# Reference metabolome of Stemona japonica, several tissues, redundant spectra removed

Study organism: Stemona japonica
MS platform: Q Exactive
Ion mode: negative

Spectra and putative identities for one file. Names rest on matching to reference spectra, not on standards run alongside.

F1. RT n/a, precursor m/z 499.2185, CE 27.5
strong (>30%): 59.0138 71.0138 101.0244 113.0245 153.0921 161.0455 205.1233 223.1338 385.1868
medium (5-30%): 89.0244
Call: Ion formula C24H35O11-; adduct and structure open. Confidence 0.99.
Peaks: 59.0138 C2H3O2-; 71.0138 C3H3O2-; 89.0244 C3H5O3-; 101.0244 C4H5O3-; 113.0245 C5H5O3-; 153.0921 C9H13O2-; 161.0455 C6H9O5-; 205.1233 C13H17O2-; 223.1338 C13H19O3-; 385.1868 C19H29O8-

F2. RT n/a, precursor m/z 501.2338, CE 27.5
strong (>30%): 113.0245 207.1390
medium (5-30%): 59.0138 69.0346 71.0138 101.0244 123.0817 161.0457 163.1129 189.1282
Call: Ion C24H37O11-, likely [M-H]- of C24H38O11; structure open. Confidence 0.84.
Peaks: 59.0138 C2H3O2-; 69.0346 C4H5O-; 71.0138 C3H3O2-; 101.0244 C4H5O3-; 113.0245 C5H5O3-; 123.0817 C8H11O-; 161.0457 C6H9O5-; 163.1129 C11H15O-; 189.1282 C13H17O-; 207.1390 C13H19O2-

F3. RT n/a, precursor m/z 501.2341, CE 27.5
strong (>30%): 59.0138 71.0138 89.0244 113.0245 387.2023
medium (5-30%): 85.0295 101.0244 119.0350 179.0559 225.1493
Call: Ion formula C24H37O11-; adduct and structure open. Confidence 1.00.
Peaks: 59.0138 C2H3O2-; 71.0138 C3H3O2-; 85.0295 C4H5O2-; 89.0244 C3H5O3-; 101.0244 C4H5O3-; 113.0245 C5H5O3-; 119.0350 C4H7O4-; 179.0559 C6H11O6-; 225.1493 C13H21O3-; 387.2023 C19H31O8-

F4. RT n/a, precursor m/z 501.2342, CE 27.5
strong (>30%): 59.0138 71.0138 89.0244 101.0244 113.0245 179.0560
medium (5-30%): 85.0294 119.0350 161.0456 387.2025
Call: Ion formula C24H37O11-; adduct and structure open. Confidence 1.00.
Peaks: 59.0138 C2H3O2-; 71.0138 C3H3O2-; 85.0294 C4H5O2-; 89.0244 C3H5O3-; 101.0244 C4H5O3-; 113.0245 C5H5O3-; 119.0350 C4H7O4-; 161.0456 C6H9O5-; 179.0560 C6H11O6-; 387.2025 C19H31O8-

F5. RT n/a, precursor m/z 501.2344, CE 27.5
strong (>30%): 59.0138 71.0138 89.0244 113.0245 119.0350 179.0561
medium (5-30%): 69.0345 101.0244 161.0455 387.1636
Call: Ion C24H37O11-, likely [M-H]- of C24H38O11; structure open. Confidence 0.85.
Peaks: 59.0138 C2H3O2-; 69.0345 C4H5O-; 71.0138 C3H3O2-; 89.0244 C3H5O3-; 101.0244 C4H5O3-; 113.0245 C5H5O3-; 119.0350 C4H7O4-; 161.0455 C6H9O5-; 179.0561 C6H11O6-

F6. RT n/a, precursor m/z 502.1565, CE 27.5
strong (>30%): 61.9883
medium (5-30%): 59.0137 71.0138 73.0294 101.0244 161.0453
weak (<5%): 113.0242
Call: The ion is best explained as C21H28NO13-.
Peaks: 59.0137 C2H3O2-; 71.0138 C3H3O2-; 73.0294 C3H5O2-; 101.0244 C4H5O3-; 161.0453 C6H9O5-

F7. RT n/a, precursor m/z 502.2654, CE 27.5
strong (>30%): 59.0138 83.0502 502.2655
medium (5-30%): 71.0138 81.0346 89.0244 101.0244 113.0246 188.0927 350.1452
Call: Best formula C24H41NO10 as [M-H]-; not identified further.
Peaks: 59.0138 C2H3O2-; 71.0138 C3H3O2-; 81.0346 C5H5O-; 83.0502 C5H7O-; 89.0244 C3H5O3-; 101.0244 C4H5O3-; 113.0246 C5H5O3-; 188.0927 C8H14NO4-; 350.1452 C14H24NO9-; 502.2655 C24H40NO10- precursor

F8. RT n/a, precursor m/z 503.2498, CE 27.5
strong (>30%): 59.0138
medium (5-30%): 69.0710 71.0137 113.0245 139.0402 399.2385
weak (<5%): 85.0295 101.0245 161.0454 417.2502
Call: Ion formula C24H39O11-; adduct and structure open. Class: Prenol lipids. Confidence 0.99.
Peaks: 59.0138 C2H3O2-; 69.0710 C5H9-; 71.0137 C3H3O2-; 85.0295 C4H5O2-; 113.0245 C5H5O3-; 139.0402 C7H7O3-; 161.0454 C6H9O5-; 399.2385 C21H35O7-; 417.2502 C21H37O8- (C3H2O3 lost)

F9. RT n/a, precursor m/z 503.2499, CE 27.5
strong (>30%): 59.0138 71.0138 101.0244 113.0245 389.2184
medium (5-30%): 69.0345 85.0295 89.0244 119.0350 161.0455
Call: Ion formula C24H39O11-; adduct and structure open. Confidence 0.98.
Peaks: 59.0138 C2H3O2-; 69.0345 C4H5O-; 71.0138 C3H3O2-; 85.0295 C4H5O2-; 89.0244 C3H5O3-; 101.0244 C4H5O3-; 113.0245 C5H5O3-; 119.0350 C4H7O4-; 161.0455 C6H9O5-; 389.2184 C19H33O8-

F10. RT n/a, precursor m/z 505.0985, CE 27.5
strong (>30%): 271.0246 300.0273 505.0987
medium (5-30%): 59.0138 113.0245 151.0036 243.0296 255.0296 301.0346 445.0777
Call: C23H22O13, seen as [M-H]-. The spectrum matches Quercetin-3-O-glucosyl-6''-acetate, CC(=O)OCC1OC(Oc2c(-c3ccc(O)c(O)c3)oc3cc(O)cc(O)c3c2=O)C(O)C(O)C1O (MSI level 2). A positional isomer or stereoisomer could give the same spectrum. (Phenylpropanoids and polyketides / Flavonoids).
Peaks: 243.0296 C13H7O5-; 300.0273 C15H8O7-•; 301.0346 C15H9O7-; 505.0987 C23H21O13- precursor

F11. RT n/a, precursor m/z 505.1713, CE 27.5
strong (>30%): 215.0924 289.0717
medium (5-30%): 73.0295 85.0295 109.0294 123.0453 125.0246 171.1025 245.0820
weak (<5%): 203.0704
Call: Best ion formula, uncertain: C25H29O11-. Confidence 0.82.
Peaks: 73.0295 C3H5O2-; 85.0295 C4H5O2-; 109.0294 C6H5O2-; 123.0453 C7H7O2-; 125.0246 C6H5O3-; 171.1025 C9H15O3-; 215.0924 C10H15O5-; 245.0820 C14H13O4-; 289.0717 C15H13O6-

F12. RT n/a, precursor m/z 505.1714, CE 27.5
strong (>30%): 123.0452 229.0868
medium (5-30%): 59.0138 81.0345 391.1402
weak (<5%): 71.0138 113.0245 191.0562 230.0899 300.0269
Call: Ion C25H29O11-, likely [M-H]- of C25H30O11; structure open. Confidence 0.84.
Peaks: 59.0138 C2H3O2-; 81.0345 C5H5O-; 123.0452 C7H7O2-; 229.0868 C14H13O3-; 391.1402 C20H23O8-

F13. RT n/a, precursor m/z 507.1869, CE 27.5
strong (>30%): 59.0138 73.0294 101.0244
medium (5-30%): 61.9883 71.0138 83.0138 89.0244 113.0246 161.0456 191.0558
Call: Best ion formula, uncertain: C25H31O11-. Confidence 0.81.
Peaks: 59.0138 C2H3O2-; 71.0138 C3H3O2-; 73.0294 C3H5O2-; 83.0138 C4H3O2-; 89.0244 C3H5O3-; 101.0244 C4H5O3-; 113.0246 C5H5O3-; 161.0456 C6H9O5-; 191.0558 C7H11O6-

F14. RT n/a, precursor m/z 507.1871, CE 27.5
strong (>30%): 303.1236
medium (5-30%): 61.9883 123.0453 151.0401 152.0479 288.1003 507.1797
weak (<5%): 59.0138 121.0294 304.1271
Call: Ion C25H31O11-, likely [M-H]- of C25H32O11; structure open. Confidence 0.99.
Peaks: 59.0138 C2H3O2-; 123.0453 C7H7O2-; 151.0401 C8H7O3-; 152.0479 C8H8O3-•; 303.1236 C17H19O5-

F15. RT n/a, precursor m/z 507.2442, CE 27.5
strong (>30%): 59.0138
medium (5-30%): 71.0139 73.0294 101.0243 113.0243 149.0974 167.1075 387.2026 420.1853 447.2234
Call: Ion formula C23H39O12-; adduct and structure open. Confidence 1.00.
Peaks: 59.0138 C2H3O2-; 71.0139 C3H3O2-; 73.0294 C3H5O2-; 101.0243 C4H5O3-; 113.0243 C5H5O3-; 149.0974 C10H13O-; 167.1075 C10H15O2-; 387.2026 C19H31O8-; 447.2234 C21H35O10- (C2H4O2 lost)

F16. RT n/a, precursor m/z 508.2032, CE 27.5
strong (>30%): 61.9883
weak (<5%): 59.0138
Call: Formula only (level 4): ion C21H34NO13-; adduct uncertain.
Peaks: 59.0138 C2H3O2-

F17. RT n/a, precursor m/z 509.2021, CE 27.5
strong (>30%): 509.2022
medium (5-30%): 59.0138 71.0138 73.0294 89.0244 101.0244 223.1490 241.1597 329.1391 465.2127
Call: Ion C25H33O11-, likely [M-H]- of C25H34O11; structure open. Confidence 1.00.
Peaks: 59.0138 C2H3O2-; 71.0138 C3H3O2-; 73.0294 C3H5O2-; 89.0244 C3H5O3-; 101.0244 C4H5O3-; 223.1490 C17H19-; 241.1597 C17H21O-; 329.1391 C19H21O5-; 465.2127 C24H33O9- (CO2 lost); 509.2022 C25H33O11- precursor

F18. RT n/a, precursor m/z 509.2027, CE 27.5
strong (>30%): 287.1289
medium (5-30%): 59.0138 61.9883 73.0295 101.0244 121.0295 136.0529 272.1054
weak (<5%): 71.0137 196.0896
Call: Ion C25H33O11-, likely [M+CH3COO]- of C23H30O9; structure open. Confidence 0.79.
Peaks: 59.0138 C2H3O2-; 71.0137 C3H3O2-; 73.0295 C3H5O2-; 101.0244 C4H5O3-; 121.0295 C7H5O2-; 272.1054 C16H16O4-•; 287.1289 C17H19O4-

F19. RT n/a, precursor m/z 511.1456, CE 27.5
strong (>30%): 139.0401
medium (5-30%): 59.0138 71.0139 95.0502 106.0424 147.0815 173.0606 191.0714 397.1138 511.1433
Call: Ion C23H27O13-, likely [M-H]- of C23H28O13; structure open. Confidence 0.84.
Peaks: 59.0138 C2H3O2-; 71.0139 C3H3O2-; 95.0502 C6H7O-; 139.0401 C7H7O3-; 147.0815 C10H11O-; 173.0606 C11H9O2-; 191.0714 C11H11O3-; 397.1138 C18H21O10-; 511.1433 C23H27O13- precursor

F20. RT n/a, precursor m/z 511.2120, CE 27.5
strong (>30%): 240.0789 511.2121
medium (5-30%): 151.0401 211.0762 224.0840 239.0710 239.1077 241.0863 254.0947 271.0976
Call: Ion C32H31O6-, likely [M-H]- of C32H32O6; structure open. Confidence 1.00.
Peaks: 151.0401 C8H7O3-; 211.0762 C14H11O2-; 224.0840 C15H12O2-•; 239.0710 C15H11O3-; 239.1077 C16H15O2-; 240.0789 C15H12O3-•; 241.0863 C15H13O3-; 254.0947 C16H14O3-•; 271.0976 C16H15O4-; 511.2121 C32H31O6- precursor

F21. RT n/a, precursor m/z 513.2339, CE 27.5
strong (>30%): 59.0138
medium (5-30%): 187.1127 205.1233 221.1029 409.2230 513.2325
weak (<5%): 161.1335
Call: Best ion formula, uncertain: C25H37O11-. Confidence 0.68.
Peaks: 59.0138 C2H3O2-; 161.1335 C12H17-; 187.1127 C13H15O-; 205.1233 C13H17O2-; 221.1029 C9H17O6-; 409.2230 C22H33O7-; 513.2325 C25H37O11- precursor

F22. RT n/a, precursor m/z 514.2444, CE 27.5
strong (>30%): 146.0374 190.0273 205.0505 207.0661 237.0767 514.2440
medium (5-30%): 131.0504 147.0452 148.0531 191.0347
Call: Best ion formula, uncertain: C28H36NO8-. Confidence 0.65.
Peaks: 131.0504 C9H7O-; 146.0374 C9H6O2-•; 147.0452 C9H7O2-; 148.0531 C9H8O2-•; 190.0273 C10H6O4-•; 191.0347 C10H7O4-; 205.0505 C11H9O4-; 207.0661 C11H11O4-; 237.0767 C12H13O5-; 514.2440 C28H36NO8- precursor

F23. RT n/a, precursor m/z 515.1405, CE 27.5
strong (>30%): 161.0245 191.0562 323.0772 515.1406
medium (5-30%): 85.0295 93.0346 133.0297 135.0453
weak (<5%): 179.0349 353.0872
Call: Ion formula C22H27O14-; adduct and structure open. Confidence 1.00.
Peaks: 85.0295 C4H5O2-; 93.0346 C6H5O-; 133.0297 C8H5O2-; 135.0453 C8H7O2-; 161.0245 C9H5O3-; 179.0349 C9H7O4-; 191.0562 C7H11O6-; 323.0772 C15H15O8-; 515.1406 C22H27O14- precursor

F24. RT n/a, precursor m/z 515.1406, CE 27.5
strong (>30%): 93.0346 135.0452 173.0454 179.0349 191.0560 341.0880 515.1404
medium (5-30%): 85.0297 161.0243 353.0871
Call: Ion formula C22H27O14-; adduct and structure open. Confidence 1.00.
Peaks: 85.0297 C4H5O2-; 93.0346 C6H5O-; 135.0452 C8H7O2-; 161.0243 C9H5O3-; 173.0454 C7H9O5-; 179.0349 C9H7O4-; 191.0560 C7H11O6-; 341.0880 C15H17O9-; 353.0871 C16H17O9-; 515.1404 C22H27O14- precursor

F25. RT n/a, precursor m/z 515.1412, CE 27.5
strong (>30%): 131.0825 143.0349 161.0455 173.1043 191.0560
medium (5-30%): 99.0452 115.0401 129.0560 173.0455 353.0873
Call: Ion C22H27O14-, likely [M-H]- of C22H28O14; structure open. Confidence 0.99.
Peaks: 99.0452 C5H7O2-; 115.0401 C5H7O3-; 129.0560 C6H9O3-; 143.0349 C6H7O4-; 161.0455 C6H9O5-; 173.0455 C7H9O5-; 191.0560 C7H11O6-; 353.0873 C16H17O9-
Possible structures for C22H28O14 [M-H]- (probability): 17% O=C(C=Cc1ccc(OC2OC(CO)C(O)C(O)C2O)c(O)c1)OC1CC(O)(C(=O)O)CC(O)C1O; 10% 4-O-(4-O-glucopyranosylcaffeoyl)quinic acid, O=C(C=Cc1ccc(OC2OC(CO)C(O)C(O)C2O)c(O)c1)OC1C(O)CC(O)(C(=O)O)CC1O; 73% none of these

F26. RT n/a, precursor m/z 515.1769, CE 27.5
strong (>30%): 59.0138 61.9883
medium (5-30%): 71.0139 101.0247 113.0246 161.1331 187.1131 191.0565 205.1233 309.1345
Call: Ion formula C23H31O13-; adduct and structure open. Confidence 1.00.
Peaks: 59.0138 C2H3O2-; 71.0139 C3H3O2-; 101.0247 C4H5O3-; 113.0246 C5H5O3-; 161.1331 C12H17-; 187.1131 C13H15O-; 191.0565 C7H11O6-; 205.1233 C13H17O2-; 309.1345 C16H21O6-

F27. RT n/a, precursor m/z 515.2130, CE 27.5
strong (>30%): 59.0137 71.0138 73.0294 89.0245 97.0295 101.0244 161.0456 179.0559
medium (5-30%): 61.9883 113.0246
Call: Ion formula C24H35O12-; adduct and structure open. Confidence 0.97.
Peaks: 59.0137 C2H3O2-; 71.0138 C3H3O2-; 73.0294 C3H5O2-; 89.0245 C3H5O3-; 97.0295 C5H5O2-; 101.0244 C4H5O3-; 113.0246 C5H5O3-; 161.0456 C6H9O5-; 179.0559 C6H11O6-

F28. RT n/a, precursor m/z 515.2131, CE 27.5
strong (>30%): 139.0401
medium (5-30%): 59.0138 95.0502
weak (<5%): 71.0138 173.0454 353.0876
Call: Ion formula C24H35O12-; adduct and structure open. Confidence 0.93.
Peaks: 59.0138 C2H3O2-; 95.0502 C6H7O-; 139.0401 C7H7O3-

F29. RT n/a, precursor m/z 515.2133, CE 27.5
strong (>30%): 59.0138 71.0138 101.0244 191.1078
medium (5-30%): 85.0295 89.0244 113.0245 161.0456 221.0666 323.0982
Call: Ion C24H35O12-, likely [M-H]- of C24H36O12; structure open. Confidence 0.99.
Peaks: 59.0138 C2H3O2-; 71.0138 C3H3O2-; 85.0295 C4H5O2-; 89.0244 C3H5O3-; 101.0244 C4H5O3-; 113.0245 C5H5O3-; 161.0456 C6H9O5-; 191.1078 C12H15O2-; 221.0666 C8H13O7-; 323.0982 C12H19O10-

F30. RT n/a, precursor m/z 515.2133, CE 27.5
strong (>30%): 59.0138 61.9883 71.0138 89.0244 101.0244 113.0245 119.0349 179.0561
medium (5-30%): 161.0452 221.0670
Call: Ion formula C24H35O12-; adduct and structure open. Confidence 0.97.
Peaks: 59.0138 C2H3O2-; 71.0138 C3H3O2-; 89.0244 C3H5O3-; 101.0244 C4H5O3-; 113.0245 C5H5O3-; 119.0349 C4H7O4-; 161.0452 C6H9O5-; 179.0561 C6H11O6-; 221.0670 C8H13O7-

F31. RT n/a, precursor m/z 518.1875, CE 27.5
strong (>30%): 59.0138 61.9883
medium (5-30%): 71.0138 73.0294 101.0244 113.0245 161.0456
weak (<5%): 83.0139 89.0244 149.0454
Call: Best ion formula, uncertain: C22H32NO13-. Confidence 0.83.
Peaks: 59.0138 C2H3O2-; 71.0138 C3H3O2-; 73.0294 C3H5O2-; 89.0244 C3H5O3-; 101.0244 C4H5O3-; 113.0245 C5H5O3-; 161.0456 C6H9O5-

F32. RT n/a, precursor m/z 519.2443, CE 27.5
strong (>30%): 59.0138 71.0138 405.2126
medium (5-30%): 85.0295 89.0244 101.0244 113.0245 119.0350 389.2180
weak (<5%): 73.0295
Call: Ion formula C24H39O12-; adduct and structure open. Confidence 0.99.
Peaks: 59.0138 C2H3O2-; 71.0138 C3H3O2-; 73.0295 C3H5O2-; 85.0295 C4H5O2-; 89.0244 C3H5O3-; 101.0244 C4H5O3-; 113.0245 C5H5O3-; 119.0350 C4H7O4-; 389.2180 C19H33O8-; 405.2126 C19H33O9-

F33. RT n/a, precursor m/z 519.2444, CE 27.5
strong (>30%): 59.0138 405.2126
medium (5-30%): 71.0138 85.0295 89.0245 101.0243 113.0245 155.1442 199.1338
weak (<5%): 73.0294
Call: Ion formula C24H39O12-; adduct and structure open. Confidence 0.99.
Peaks: 59.0138 C2H3O2-; 71.0138 C3H3O2-; 73.0294 C3H5O2-; 85.0295 C4H5O2-; 89.0245 C3H5O3-; 101.0243 C4H5O3-; 113.0245 C5H5O3-; 155.1442 C10H19O-; 199.1338 C11H19O3-; 405.2126 C19H33O9-

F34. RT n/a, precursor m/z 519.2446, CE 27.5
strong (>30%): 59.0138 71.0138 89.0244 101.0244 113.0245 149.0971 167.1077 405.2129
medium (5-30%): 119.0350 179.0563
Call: Ion formula C24H39O12-; adduct and structure open. Confidence 0.99.
Peaks: 59.0138 C2H3O2-; 71.0138 C3H3O2-; 89.0244 C3H5O3-; 101.0244 C4H5O3-; 113.0245 C5H5O3-; 119.0350 C4H7O4-; 149.0971 C10H13O-; 167.1077 C10H15O2-; 179.0563 C6H11O6-; 405.2129 C19H33O9-

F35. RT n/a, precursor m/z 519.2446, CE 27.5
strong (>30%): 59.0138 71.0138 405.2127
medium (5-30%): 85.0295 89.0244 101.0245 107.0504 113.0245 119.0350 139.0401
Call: Ion formula C24H39O12-; adduct and structure open. Confidence 0.99.
Peaks: 59.0138 C2H3O2-; 71.0138 C3H3O2-; 85.0295 C4H5O2-; 89.0244 C3H5O3-; 101.0245 C4H5O3-; 107.0504 C7H7O-; 113.0245 C5H5O3-; 119.0350 C4H7O4-; 139.0401 C7H7O3-; 405.2127 C19H33O9-

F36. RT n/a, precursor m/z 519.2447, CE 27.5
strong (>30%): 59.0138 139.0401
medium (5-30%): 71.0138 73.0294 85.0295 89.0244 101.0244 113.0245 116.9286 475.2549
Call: Ion formula C24H39O12-; adduct and structure open. Confidence 0.98.
Peaks: 59.0138 C2H3O2-; 71.0138 C3H3O2-; 73.0294 C3H5O2-; 85.0295 C4H5O2-; 89.0244 C3H5O3-; 101.0244 C4H5O3-; 113.0245 C5H5O3-; 139.0401 C7H7O3-; 475.2549 C23H39O10- (CO2 lost)

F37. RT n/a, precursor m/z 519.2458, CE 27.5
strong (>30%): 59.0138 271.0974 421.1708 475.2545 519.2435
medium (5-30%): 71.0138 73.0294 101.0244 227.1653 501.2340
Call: Best ion formula, uncertain: C24H39O12-. Confidence 0.84.
Peaks: 59.0138 C2H3O2-; 71.0138 C3H3O2-; 73.0294 C3H5O2-; 101.0244 C4H5O3-; 227.1653 C13H23O3-; 271.0974 C16H15O4-; 421.1708 C18H29O11- (C6H10O lost); 475.2545 C23H39O10- (CO2 lost); 501.2340 C24H37O11- (H2O lost); 519.2435 C24H39O12- precursor

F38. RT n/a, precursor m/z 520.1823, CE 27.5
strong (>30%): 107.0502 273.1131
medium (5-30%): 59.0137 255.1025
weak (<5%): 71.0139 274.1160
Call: Best formula C25H31NO11 as [M-H]-; not identified further.
Peaks: 59.0137 C2H3O2-; 71.0139 C3H3O2-; 107.0502 C7H7O-; 255.1025 C16H15O3-; 273.1131 C16H17O4-
